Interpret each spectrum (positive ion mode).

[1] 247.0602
S (33-100%): 135.044 [C8H7O2+], 163.039 [C9H7O3+] | M (8-33%): 97.028 [C5H5O2+], 103.054 [C8H7+], 107.049 [C7H7O+], 131.049 [C9H7O+], 161.059 [C10H9O2+], 176.047 [C10H8O3+•], 189.054 [C11H9O3+], 191.070 [C11H11O3+], 204.042, 219.065 [C12H11O4+], 247.061 [precursor] | W (0-8%): 92.025, 95.049 [C6H7O+], 120.057, 124.087, 146.036, 153.055, 177.054 [C10H9O3+]
ID: Composition C13H11O5+; not identified further. It comes off at 8.6 min.

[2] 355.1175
S (33-100%): 193.049 [C10H9O4+] | M (8-33%): 137.059 [C8H9O2+], 201.055 [C12H9O3+], 277.085 [C18H13O3+] | W (0-8%): 227.260, 234.077, 250.144, 262.064
ID: Composition C20H19O6+; not identified further. It comes off at 8.4 min.
Candidates, with the chance of each: COc1cc(C2Oc3c(OC)cc(C=CC=O)cc3C2C=O)ccc1O as [M+H]+ 0.07; COC(=O)C=Cc1ccc2c(c1)OC(CO)C(c1ccc(O)c(OC)c1)O2 as [M+H-H2O]+ 0.06; something else 0.87

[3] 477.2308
S (33-100%): 477.230 [precursor] | M (8-33%): 331.172 [C14H28NaO7+] | W (0-8%): 226.973, 249.137, 315.087, 349.108
ID: Ion C20H38NaO11+, likely [M+Na]+ of C20H38O11; structure open. Likely class: Fatty Acyls. It comes off at 8.1 min.
Candidates for C20H38O11 [M+Na]+, with the chance of each: CC(C)C(CCOC1OC(COC2OC(C)C(O)C(O)C2O)C(O)C(O)C1O)C(C)O 0.08; CCC(CCOC1OC(COC2OC(C)C(O)C(O)C2O)C(O)C(O)C1O)C(C)(C)O (in silico) 0.03; something else 0.89

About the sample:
Species: Sorghum bicolor
Acquired on: Orbitrap Fusion
Study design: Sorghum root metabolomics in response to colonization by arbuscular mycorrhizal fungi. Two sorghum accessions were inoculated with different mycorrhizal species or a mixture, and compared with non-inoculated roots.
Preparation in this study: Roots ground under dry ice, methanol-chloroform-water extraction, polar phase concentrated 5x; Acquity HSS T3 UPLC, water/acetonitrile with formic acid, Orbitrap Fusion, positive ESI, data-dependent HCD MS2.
This injection: strain: accession PI29; method: HSS T3 reversed-phase LC, positive ESI, Orbitrap Fusion; material: root
Title: Sorghum Root Metabolomics
Repository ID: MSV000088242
